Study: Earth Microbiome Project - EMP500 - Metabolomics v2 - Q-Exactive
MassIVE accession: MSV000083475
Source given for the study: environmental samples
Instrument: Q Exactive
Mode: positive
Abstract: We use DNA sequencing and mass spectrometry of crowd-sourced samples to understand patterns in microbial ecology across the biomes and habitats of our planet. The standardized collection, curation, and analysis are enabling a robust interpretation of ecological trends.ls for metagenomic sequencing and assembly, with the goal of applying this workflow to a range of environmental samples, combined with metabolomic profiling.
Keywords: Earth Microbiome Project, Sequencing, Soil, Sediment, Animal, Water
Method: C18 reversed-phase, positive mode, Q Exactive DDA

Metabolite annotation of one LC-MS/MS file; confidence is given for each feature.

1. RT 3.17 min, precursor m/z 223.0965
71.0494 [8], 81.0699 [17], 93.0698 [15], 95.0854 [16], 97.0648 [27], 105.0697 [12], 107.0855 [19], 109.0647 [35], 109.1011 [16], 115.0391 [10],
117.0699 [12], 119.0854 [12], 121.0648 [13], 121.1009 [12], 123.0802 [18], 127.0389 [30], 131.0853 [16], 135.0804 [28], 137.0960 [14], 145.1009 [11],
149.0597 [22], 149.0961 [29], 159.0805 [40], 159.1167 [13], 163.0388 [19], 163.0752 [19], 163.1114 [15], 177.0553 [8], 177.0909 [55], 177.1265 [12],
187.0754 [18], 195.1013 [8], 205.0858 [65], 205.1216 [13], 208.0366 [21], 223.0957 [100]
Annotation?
Ion formula C12H15O4+; adduct and structure open. (p = 0.99).
Fragment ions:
71.0494 C4H7O+
81.0699 C6H9+
93.0698 C7H9+
95.0854 C7H11+
97.0648 C6H9O+
105.0697 C8H9+
107.0855 C8H11+
109.0647 C7H9O+
109.1011 C8H13+
115.0391 C5H7O3+
117.0699 C9H9+
119.0854 C9H11+
121.0648 C8H9O+
123.0802 C8H11O+
127.0389 C6H7O3+ (C6H8O lost)
131.0853 C10H11+ (C2H4O4 lost)
135.0804 C9H11O+ (C3H4O3 lost)
137.0960 C9H13O+ (C3H2O3 lost)
145.1009 C11H13+ (CH2O4 lost)
149.0597 C9H9O2+ (C3H6O2 lost)
149.0961 C10H13O+ (C2H2O3 lost)
159.0805 C11H11O+ (CH2O2 + H2O lost)
163.0388 C9H7O3+ (C3H8O lost)
163.0752 C10H11O2+ (C2H4O2 lost)
177.0553 C10H9O3+ (C2H6O lost)
177.0909 C11H13O2+ (CH2O2 lost)
187.0754 C12H11O2+ (2 H2O lost)
195.1013 C11H15O3+ (CO lost)
205.0858 C12H13O3+ (H2O lost)
223.0957 C12H15O4+ (precursor)

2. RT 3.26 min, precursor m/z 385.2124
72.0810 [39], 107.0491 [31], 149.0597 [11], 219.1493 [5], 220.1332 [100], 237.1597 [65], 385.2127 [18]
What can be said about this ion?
Ion formula C22H29N2O4+; adduct and structure open. (p = 0.98).
Fragment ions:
72.0810 C4H10N+
107.0491 C7H7O+
149.0597 C9H9O2+
219.1493 C13H19N2O+
220.1332 C13H18NO2+
237.1597 C13H21N2O2+
385.2127 C22H29N2O4+ (precursor)

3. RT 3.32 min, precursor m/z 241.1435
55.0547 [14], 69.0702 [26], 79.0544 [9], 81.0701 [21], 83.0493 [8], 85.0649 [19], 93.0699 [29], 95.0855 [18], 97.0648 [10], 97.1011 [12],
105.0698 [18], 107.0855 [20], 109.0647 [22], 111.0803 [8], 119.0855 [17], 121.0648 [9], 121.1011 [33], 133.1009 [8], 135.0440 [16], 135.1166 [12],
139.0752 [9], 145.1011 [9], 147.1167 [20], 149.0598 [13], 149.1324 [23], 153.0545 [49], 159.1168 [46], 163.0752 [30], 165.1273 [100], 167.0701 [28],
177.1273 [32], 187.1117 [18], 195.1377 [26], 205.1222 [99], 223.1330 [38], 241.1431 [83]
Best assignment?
Ion formula C13H21O4+; adduct and structure open. (p = 1.00).
Fragment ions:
55.0547 C4H7+
69.0702 C5H9+
79.0544 C6H7+
81.0701 C6H9+
83.0493 C5H7O+
85.0649 C5H9O+
93.0699 C7H9+
95.0855 C7H11+
97.0648 C6H9O+
97.1011 C7H13+
105.0698 C8H9+
107.0855 C8H11+
109.0647 C7H9O+
111.0803 C7H11O+
119.0855 C9H11+
121.0648 C8H9O+
139.0752 C8H11O2+
145.1011 C11H13+ (C2H8O4 lost)
147.1167 C11H15+ (C2H6O4 lost)
149.1324 C11H17+ (C2H4O4 lost)
153.0545 C8H9O3+ (C5H12O lost)
159.1168 C12H15+ (CH6O4 lost)
163.0752 C10H11O2+ (C3H10O2 lost)
165.1273 C11H17O+ (C2H4O3 lost)
167.0701 C9H11O3+ (C4H10O lost)
177.1273 C12H17O+ (CH2O2 + H2O lost)
187.1117 C13H15O+ (3 H2O lost)
195.1377 C12H19O2+ (CH2O2 lost)
205.1222 C13H17O2+ (2 H2O lost)
223.1330 C13H19O3+ (H2O lost)
241.1431 C13H21O4+ (precursor)

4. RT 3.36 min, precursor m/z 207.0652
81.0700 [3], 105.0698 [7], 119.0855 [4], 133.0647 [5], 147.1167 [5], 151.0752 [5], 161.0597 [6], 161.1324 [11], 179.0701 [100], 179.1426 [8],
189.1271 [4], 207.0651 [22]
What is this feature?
Ion formula C11H11O4+; adduct and structure open. (p = 1.00).
Fragment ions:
105.0698 C8H9+
119.0855 C9H11+ (C2O4 lost)
133.0647 C9H9O+ (C2H2O3 lost)
151.0752 C9H11O2+ (C2O2 lost)
161.0597 C10H9O2+ (CH2O2 lost)
179.0701 C10H11O3+ (CO lost)
207.0651 C11H11O4+ (precursor)

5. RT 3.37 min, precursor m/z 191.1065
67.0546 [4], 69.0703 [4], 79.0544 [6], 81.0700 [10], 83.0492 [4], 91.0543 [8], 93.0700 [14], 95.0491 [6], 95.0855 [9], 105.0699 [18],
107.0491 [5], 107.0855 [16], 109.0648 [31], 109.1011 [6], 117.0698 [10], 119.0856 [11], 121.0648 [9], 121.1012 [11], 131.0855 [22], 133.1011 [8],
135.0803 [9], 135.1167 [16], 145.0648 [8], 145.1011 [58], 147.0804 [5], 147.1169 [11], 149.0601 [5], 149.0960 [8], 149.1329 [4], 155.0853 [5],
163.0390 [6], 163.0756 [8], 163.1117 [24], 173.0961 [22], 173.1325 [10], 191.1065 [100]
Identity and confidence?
Ion formula C12H15O2+; adduct and structure open. (p = 1.00).
Fragment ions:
67.0546 C5H7+
69.0703 C5H9+
79.0544 C6H7+
81.0700 C6H9+
83.0492 C5H7O+
91.0543 C7H7+
93.0700 C7H9+ (C5H6O2 lost)
95.0491 C6H7O+ (C6H8O lost)
95.0855 C7H11+ (C5H4O2 lost)
105.0699 C8H9+ (C4H6O2 lost)
107.0491 C7H7O+ (C5H8O lost)
107.0855 C8H11+ (C4H4O2 lost)
109.0648 C7H9O+ (C5H6O lost)
109.1011 C8H13+ (C4H2O2 lost)
117.0698 C9H9+ (C3H6O2 lost)
119.0856 C9H11+ (C3H4O2 lost)
121.0648 C8H9O+ (C4H6O lost)
131.0855 C10H11+ (C2H4O2 lost)
135.0803 C9H11O+ (C3H4O lost)
145.0648 C10H9O+ (C2H6O lost)
145.1011 C11H13+ (CH2O2 lost)
147.0804 C10H11O+ (C2H4O lost)
147.1169 C11H15+ (CO2 lost)
149.0601 C9H9O2+ (C3H6 lost)
149.0960 C10H13O+ (C2H2O lost)
155.0853 C12H11+ (2 H2O lost)
163.0756 C10H11O2+ (C2H4 lost)
163.1117 C11H15O+ (CO lost)
173.0961 C12H13O+ (H2O lost)
191.1065 C12H15O2+ (precursor)

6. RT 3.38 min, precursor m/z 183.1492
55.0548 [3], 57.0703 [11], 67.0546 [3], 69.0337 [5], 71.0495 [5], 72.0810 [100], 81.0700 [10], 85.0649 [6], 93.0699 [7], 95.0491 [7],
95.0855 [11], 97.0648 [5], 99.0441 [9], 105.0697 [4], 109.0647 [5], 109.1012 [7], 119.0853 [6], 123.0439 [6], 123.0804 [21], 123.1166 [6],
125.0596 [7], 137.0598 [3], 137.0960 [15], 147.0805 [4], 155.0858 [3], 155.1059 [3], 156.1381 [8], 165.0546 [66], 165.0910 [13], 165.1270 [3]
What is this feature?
Ion formula C10H19N2O+; adduct and structure open. (p = 0.98).
Fragment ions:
57.0703 C4H9+
69.0337 C4H5O+
71.0495 C4H7O+
72.0810 C4H10N+
81.0700 C6H9+
85.0649 C5H9O+ (C5H10N2 lost)
93.0699 C7H9+ (C3H10N2O lost)
95.0491 C6H7O+ (C4H12N2 lost)
95.0855 C7H11+ (C3H8N2O lost)
97.0648 C6H9O+ (C4H10N2 lost)
109.0647 C7H9O+ (C3H10N2 lost)
109.1012 C8H13+ (C2H6N2O lost)
119.0853 C9H11+ (CH8N2O lost)
123.0804 C8H11O+ (C2H8N2 lost)
123.1166 C9H15+ (CH4N2O lost)
137.0960 C9H13O+ (CH6N2 lost)
156.1381 C9H18NO+ (HCN lost)

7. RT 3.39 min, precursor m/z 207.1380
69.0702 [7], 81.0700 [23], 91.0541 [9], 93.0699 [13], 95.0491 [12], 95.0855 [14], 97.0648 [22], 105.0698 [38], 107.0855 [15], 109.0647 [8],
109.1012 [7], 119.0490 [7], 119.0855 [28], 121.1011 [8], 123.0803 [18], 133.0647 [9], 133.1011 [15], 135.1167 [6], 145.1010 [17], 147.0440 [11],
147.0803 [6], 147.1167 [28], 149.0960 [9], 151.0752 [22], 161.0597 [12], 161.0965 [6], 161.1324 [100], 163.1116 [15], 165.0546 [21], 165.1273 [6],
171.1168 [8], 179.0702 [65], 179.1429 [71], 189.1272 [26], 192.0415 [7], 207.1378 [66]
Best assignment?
Ion formula C13H19O2+; adduct and structure open. (p = 1.00).
Fragment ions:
69.0702 C5H9+
81.0700 C6H9+
91.0541 C7H7+
93.0699 C7H9+
95.0491 C6H7O+
95.0855 C7H11+
97.0648 C6H9O+
105.0698 C8H9+
107.0855 C8H11+
109.0647 C7H9O+ (C6H10O lost)
109.1012 C8H13+ (C5H6O2 lost)
119.0490 C8H7O+ (C5H12O lost)
119.0855 C9H11+ (C4H8O2 lost)
123.0803 C8H11O+ (C5H8O lost)
133.0647 C9H9O+ (C4H10O lost)
145.1010 C11H13+ (C2H6O2 lost)
147.0803 C10H11O+ (C3H8O lost)
147.1167 C11H15+ (C2H4O2 lost)
149.0960 C10H13O+ (C3H6O lost)
151.0752 C9H11O2+ (C4H8 lost)
161.0965 C11H13O+ (C2H6O lost)
161.1324 C12H17+ (CH2O2 lost)
163.1116 C11H15O+ (C2H4O lost)
165.1273 C11H17O+ (C2H2O lost)
171.1168 C13H15+ (2 H2O lost)
179.1429 C12H19O+ (CO lost)
189.1272 C13H17O+ (H2O lost)
207.1378 C13H19O2+ (precursor)

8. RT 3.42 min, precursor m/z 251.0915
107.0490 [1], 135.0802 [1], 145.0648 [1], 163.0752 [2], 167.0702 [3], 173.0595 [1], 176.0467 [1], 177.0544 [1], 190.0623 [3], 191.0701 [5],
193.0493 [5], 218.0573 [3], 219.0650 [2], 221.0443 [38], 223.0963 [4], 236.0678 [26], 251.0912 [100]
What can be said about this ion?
Likely formula C13H14O5 ([M+H]+, ion C13H15O5+). (p = 0.95).
Fragment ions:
163.0752 C10H11O2+ (C3H4O3 lost)
167.0702 C9H11O3+ (C4H4O2 lost)
191.0701 C11H11O3+ (C2H4O2 lost)
193.0493 C10H9O4+ (C3H6O lost)
219.0650 C12H11O4+ (CH4O lost)
221.0443 C11H9O5+ (C2H6 lost)
223.0963 C12H15O4+ (CO lost)
236.0678 C12H12O5+•
251.0912 C13H15O5+ (precursor)

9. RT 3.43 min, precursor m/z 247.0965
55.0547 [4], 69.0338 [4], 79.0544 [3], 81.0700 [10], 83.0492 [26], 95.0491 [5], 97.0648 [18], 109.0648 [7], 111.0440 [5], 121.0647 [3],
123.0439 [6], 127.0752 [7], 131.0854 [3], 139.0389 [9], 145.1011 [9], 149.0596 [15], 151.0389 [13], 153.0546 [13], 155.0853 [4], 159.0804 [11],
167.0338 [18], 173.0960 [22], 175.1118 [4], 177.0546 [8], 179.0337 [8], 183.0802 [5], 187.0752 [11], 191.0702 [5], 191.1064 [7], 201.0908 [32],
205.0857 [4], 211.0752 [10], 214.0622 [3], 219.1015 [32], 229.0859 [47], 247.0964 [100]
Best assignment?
Ion formula C14H15O4+; adduct and structure open. (p = 1.00).
Fragment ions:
55.0547 C4H7+
69.0338 C4H5O+
79.0544 C6H7+
81.0700 C6H9+
83.0492 C5H7O+
95.0491 C6H7O+
97.0648 C6H9O+
109.0648 C7H9O+
111.0440 C6H7O2+
121.0647 C8H9O+
123.0439 C7H7O2+
127.0752 C7H11O2+
131.0854 C10H11+
139.0389 C7H7O3+
145.1011 C11H13+
149.0596 C9H9O2+ (C5H6O2 lost)
151.0389 C8H7O3+ (C6H8O lost)
153.0546 C8H9O3+ (C6H6O lost)
155.0853 C12H11+ (C2H4O4 lost)
159.0804 C11H11O+ (C3H4O3 lost)
167.0338 C8H7O4+ (C6H8 lost)
173.0960 C12H13O+ (C2H2O3 lost)
175.1118 C12H15O+ (C2O3 lost)
177.0546 C10H9O3+ (C4H6O lost)
179.0337 C9H7O4+ (C5H8 lost)
183.0802 C13H11O+ (CH2O2 + H2O lost)
187.0752 C12H11O2+ (C2H4O2 lost)
191.0702 C11H11O3+ (C3H4O lost)
191.1064 C12H15O2+ (C2O2 lost)
201.0908 C13H13O2+ (CH2O2 lost)
205.0857 C12H13O3+ (C2H2O lost)
211.0752 C14H11O2+ (2 H2O lost)
219.1015 C13H15O3+ (CO lost)
229.0859 C14H13O3+ (H2O lost)
247.0964 C14H15O4+ (precursor)

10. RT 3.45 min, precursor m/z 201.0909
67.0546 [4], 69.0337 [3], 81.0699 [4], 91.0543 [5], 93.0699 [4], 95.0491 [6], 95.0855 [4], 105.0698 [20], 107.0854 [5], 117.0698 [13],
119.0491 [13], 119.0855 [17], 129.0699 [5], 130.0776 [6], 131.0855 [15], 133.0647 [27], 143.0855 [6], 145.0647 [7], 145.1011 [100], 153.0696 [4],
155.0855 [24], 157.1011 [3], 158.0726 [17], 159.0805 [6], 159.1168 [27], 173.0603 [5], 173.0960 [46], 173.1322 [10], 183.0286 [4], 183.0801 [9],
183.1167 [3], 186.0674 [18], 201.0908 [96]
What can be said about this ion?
Ion formula C13H13O2+; adduct and structure open. (p = 1.00).
Fragment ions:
81.0699 C6H9+
91.0543 C7H7+
93.0699 C7H9+
95.0491 C6H7O+
105.0698 C8H9+ (C5H4O2 lost)
117.0698 C9H9+ (C4H4O2 lost)
119.0491 C8H7O+ (C5H6O lost)
119.0855 C9H11+ (C4H2O2 lost)
129.0699 C10H9+ (C3H4O2 lost)
131.0855 C10H11+ (C3H2O2 lost)
133.0647 C9H9O+ (C4H4O lost)
143.0855 C11H11+ (C2H2O2 lost)
145.0647 C10H9O+ (C3H4O lost)
145.1011 C11H13+ (C2O2 lost)
153.0696 C12H9+ (CH4O2 lost)
155.0855 C12H11+ (CH2O2 lost)
158.0726 C11H10O+•
159.0805 C11H11O+ (C2H2O lost)
173.0603 C11H9O2+ (C2H4 lost)
173.0960 C12H13O+ (CO lost)
183.0801 C13H11O+ (H2O lost)
186.0674 C12H10O2+•
201.0908 C13H13O2+ (precursor)

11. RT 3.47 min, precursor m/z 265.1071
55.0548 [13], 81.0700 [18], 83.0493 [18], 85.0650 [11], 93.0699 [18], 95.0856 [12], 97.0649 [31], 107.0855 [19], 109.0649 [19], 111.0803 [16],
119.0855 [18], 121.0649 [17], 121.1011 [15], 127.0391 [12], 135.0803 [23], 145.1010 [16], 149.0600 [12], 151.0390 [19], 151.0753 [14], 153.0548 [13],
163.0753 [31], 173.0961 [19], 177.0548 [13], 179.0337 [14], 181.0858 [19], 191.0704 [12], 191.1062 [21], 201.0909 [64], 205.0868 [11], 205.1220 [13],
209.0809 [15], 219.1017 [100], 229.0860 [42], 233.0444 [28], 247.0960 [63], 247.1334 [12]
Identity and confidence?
Ion formula C14H17O5+; adduct and structure open. (p = 0.99).
Fragment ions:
55.0548 C4H7+
81.0700 C6H9+
83.0493 C5H7O+
85.0650 C5H9O+
93.0699 C7H9+
95.0856 C7H11+
97.0649 C6H9O+
107.0855 C8H11+
109.0649 C7H9O+
111.0803 C7H11O+
119.0855 C9H11+
121.0649 C8H9O+
127.0391 C6H7O3+
135.0803 C9H11O+
145.1010 C11H13+
149.0600 C9H9O2+
151.0390 C8H7O3+
151.0753 C9H11O2+
153.0548 C8H9O3+
163.0753 C10H11O2+
173.0961 C12H13O+ (C2H4O4 lost)
177.0548 C10H9O3+ (C4H8O2 lost)
179.0337 C9H7O4+ (C5H10O lost)
181.0858 C10H13O3+ (C4H4O2 lost)
191.0704 C11H11O3+ (C3H6O2 lost)
191.1062 C12H15O2+ (C2H2O3 lost)
201.0909 C13H13O2+ (CH2O2 + H2O lost)
205.0868 C12H13O3+ (C2H4O2 lost)
209.0809 C11H13O4+ (C3H4O lost)
219.1017 C13H15O3+ (CH2O2 lost)
229.0860 C14H13O3+ (2 H2O lost)
247.0960 C14H15O4+ (H2O lost)

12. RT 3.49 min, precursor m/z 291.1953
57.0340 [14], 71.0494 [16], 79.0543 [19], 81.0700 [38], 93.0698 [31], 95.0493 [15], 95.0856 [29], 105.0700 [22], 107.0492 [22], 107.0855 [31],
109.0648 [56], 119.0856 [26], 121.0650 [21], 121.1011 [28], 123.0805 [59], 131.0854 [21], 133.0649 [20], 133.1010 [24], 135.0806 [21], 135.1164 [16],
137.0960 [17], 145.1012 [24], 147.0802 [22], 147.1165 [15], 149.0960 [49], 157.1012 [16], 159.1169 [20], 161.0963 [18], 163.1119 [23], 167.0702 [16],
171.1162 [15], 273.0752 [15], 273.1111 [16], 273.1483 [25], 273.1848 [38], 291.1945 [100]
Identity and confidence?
Level 3: related to the [M+H]+ ion of 8-[3-oxo-2-[(E)-pent-2-enyl]cyclopenten-1-yl]octanoic acid, CCC=CCC1=C(CCCCCCCC(=O)O)CCC1=O, with -H2 (-2.0157 Da). (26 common, 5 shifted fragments) Formula C18H26O3, [M+H]+. The scaffold is a hypothesis.
Fragment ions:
79.0543 C6H7+
81.0700 C6H9+
93.0698 C7H9+
95.0493 C6H7O+
95.0856 C7H11+
105.0700 C8H9+
107.0492 C7H7O+
107.0855 C8H11+
109.0648 C7H9O+
119.0856 C9H11+
121.0650 C8H9O+
123.0805 C8H11O+
131.0854 C10H11+
133.0649 C9H9O+
135.0806 C9H11O+
137.0960 C9H13O+
145.1012 C11H13+
147.0802 C10H11O+
147.1165 C11H15+
149.0960 C10H13O+
157.1012 C12H13+
159.1169 C12H15+
161.0963 C11H13O+
163.1119 C11H15O+
171.1162 C13H15+
273.1848 C18H25O2+ (H2O lost)
291.1945 C18H27O3+ (precursor)

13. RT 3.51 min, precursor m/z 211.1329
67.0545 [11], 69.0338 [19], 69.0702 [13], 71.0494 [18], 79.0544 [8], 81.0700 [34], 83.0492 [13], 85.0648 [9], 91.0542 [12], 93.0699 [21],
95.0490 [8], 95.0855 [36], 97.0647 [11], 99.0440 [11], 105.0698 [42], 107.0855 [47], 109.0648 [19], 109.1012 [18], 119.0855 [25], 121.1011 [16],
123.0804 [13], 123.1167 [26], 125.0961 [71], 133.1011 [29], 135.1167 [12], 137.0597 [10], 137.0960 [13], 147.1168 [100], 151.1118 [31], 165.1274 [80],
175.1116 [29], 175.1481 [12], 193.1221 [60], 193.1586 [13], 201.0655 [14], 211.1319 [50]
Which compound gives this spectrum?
Ion formula C12H19O3+; adduct and structure open. (p = 1.00).
Fragment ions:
67.0545 C5H7+
69.0338 C4H5O+
69.0702 C5H9+
71.0494 C4H7O+
79.0544 C6H7+
81.0700 C6H9+
83.0492 C5H7O+
85.0648 C5H9O+
91.0542 C7H7+
93.0699 C7H9+
95.0490 C6H7O+
95.0855 C7H11+
97.0647 C6H9O+
99.0440 C5H7O2+
105.0698 C8H9+
107.0855 C8H11+
109.0648 C7H9O+
109.1012 C8H13+
119.0855 C9H11+ (C3H8O3 lost)
123.0804 C8H11O+ (C4H8O2 lost)
123.1167 C9H15+ (C3H4O3 lost)
125.0961 C8H13O+ (C4H6O2 lost)
137.0597 C8H9O2+ (C4H10O lost)
137.0960 C9H13O+ (C3H6O2 lost)
147.1168 C11H15+ (CH2O2 + H2O lost)
151.1118 C10H15O+ (C2H4O2 lost)
165.1274 C11H17O+ (CH2O2 lost)
175.1116 C12H15O+ (2 H2O lost)
193.1221 C12H17O2+ (H2O lost)
211.1319 C12H19O3+ (precursor)

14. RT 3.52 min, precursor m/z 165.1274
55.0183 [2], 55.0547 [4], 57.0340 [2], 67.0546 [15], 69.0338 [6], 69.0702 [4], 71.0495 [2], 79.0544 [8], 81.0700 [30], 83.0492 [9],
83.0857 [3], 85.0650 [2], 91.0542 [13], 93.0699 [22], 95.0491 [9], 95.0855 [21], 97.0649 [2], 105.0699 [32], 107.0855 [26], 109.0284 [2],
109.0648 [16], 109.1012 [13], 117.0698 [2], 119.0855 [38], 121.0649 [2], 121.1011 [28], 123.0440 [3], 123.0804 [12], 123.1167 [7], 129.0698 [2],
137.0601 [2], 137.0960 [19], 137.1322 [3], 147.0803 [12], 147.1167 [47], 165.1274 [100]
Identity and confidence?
Ion formula C11H17O+; adduct and structure open. Class: Organooxygen compounds. (p = 1.00) Co-elutes with 13, which gives this ion as a fragment: possibly formed in the source.
Fragment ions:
55.0183 C3H3O+
55.0547 C4H7+
57.0340 C3H5O+
67.0546 C5H7+ (C6H10O lost)
69.0338 C4H5O+ (C7H12 lost)
69.0702 C5H9+ (C6H8O lost)
71.0495 C4H7O+ (C7H10 lost)
79.0544 C6H7+ (C5H10O lost)
81.0700 C6H9+ (C5H8O lost)
83.0492 C5H7O+ (C6H10 lost)
83.0857 C6H11+ (C5H6O lost)
91.0542 C7H7+ (C4H10O lost)
93.0699 C7H9+ (C4H8O lost)
95.0491 C6H7O+ (C5H10 lost)
95.0855 C7H11+ (C4H6O lost)
97.0649 C6H9O+ (C5H8 lost)
105.0699 C8H9+ (C3H8O lost)
107.0855 C8H11+ (C3H6O lost)
109.0648 C7H9O+ (C4H8 lost)
109.1012 C8H13+ (C3H4O lost)
119.0855 C9H11+ (C2H6O lost)
121.0649 C8H9O+ (C3H8 lost)
123.0804 C8H11O+ (C3H6 lost)
123.1167 C9H15+ (C2H2O lost)
137.0960 C9H13O+ (C2H4 lost)
137.1322 C10H17+ (CO lost)
147.1167 C11H15+ (H2O lost)
165.1274 C11H17O+ (precursor)

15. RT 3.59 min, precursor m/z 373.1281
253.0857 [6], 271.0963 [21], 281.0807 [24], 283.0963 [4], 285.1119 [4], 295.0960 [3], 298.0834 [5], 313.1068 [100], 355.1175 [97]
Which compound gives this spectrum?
Ion formula C20H21O7+; adduct and structure open. (p = 0.98).
Fragment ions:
253.0857 C16H13O3+
271.0963 C16H15O4+
281.0807 C17H13O4+ (C3H8O3 lost)
313.1068 C18H17O5+ (C2H4O2 lost)
355.1175 C20H19O6+ (H2O lost)

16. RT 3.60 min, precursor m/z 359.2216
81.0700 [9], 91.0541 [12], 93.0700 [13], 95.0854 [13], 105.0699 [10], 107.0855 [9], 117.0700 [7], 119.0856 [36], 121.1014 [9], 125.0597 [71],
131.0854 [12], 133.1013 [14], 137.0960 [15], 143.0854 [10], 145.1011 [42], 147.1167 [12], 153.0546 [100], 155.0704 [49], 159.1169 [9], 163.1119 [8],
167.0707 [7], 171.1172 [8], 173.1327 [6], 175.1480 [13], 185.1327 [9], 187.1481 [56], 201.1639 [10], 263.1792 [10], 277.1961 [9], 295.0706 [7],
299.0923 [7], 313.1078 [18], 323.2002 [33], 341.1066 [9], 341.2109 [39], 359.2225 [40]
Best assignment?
Ion formula C22H31O4+; adduct and structure open. Class: Prenol lipids. (p = 1.00).
Fragment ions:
81.0700 C6H9+
91.0541 C7H7+
93.0700 C7H9+
95.0854 C7H11+
105.0699 C8H9+
107.0855 C8H11+
117.0700 C9H9+
119.0856 C9H11+
125.0597 C7H9O2+
131.0854 C10H11+
137.0960 C9H13O+
143.0854 C11H11+
145.1011 C11H13+
147.1167 C11H15+
153.0546 C8H9O3+
155.0704 C8H11O3+
159.1169 C12H15+
163.1119 C11H15O+
167.0707 C9H11O3+
171.1172 C13H15+
173.1327 C13H17+
175.1480 C13H19+
185.1327 C14H17+
187.1481 C14H19+
201.1639 C15H21+
263.1792 C20H23+ (C2H8O4 lost)
323.2002 C22H27O2+ (2 H2O lost)
341.2109 C22H29O3+ (H2O lost)
359.2225 C22H31O4+ (precursor)

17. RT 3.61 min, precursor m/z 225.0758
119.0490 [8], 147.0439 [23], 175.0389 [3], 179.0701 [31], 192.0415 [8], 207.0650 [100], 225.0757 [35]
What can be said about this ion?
Likely formula C11H12O5 ([M+H]+, ion C11H13O5+). (p = 1.00).
Fragment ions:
119.0490 C8H7O+
147.0439 C9H7O2+ (C2H6O3 lost)
179.0701 C10H11O3+ (CH2O2 lost)
207.0650 C11H11O4+ (H2O lost)
225.0757 C11H13O5+ (precursor)

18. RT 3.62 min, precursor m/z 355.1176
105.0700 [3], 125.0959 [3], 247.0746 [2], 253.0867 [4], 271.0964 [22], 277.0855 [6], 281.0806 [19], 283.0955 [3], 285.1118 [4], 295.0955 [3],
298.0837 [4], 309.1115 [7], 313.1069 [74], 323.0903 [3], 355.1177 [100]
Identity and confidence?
Ion formula C20H19O6+; adduct and structure open. (p = 1.00).
Structure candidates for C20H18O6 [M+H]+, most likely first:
Triacetyl resveratrol, CC(=O)Oc1ccc(C=Cc2cc(OC(C)=O)cc(OC(C)=O)c2)cc1 0.10
COc1cc(C=CC=O)cc(-c2cc(C=CC=O)cc(OC)c2O)c1O 0.07
COc1cc(-c2oc3c(OC)cc(C=CCO)cc3c2C=O)ccc1O 0.04
other 0.79
Fragment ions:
253.0867 C16H13O3+
271.0964 C16H15O4+ (C4H4O2 lost)
277.0855 C18H13O3+ (C2H6O3 lost)
281.0806 C17H13O4+ (C3H6O2 lost)
285.1118 C17H17O4+ (C3H2O2 lost)
309.1115 C19H17O4+ (CH2O2 lost)
313.1069 C18H17O5+ (C2H2O lost)
355.1177 C20H19O6+ (precursor)
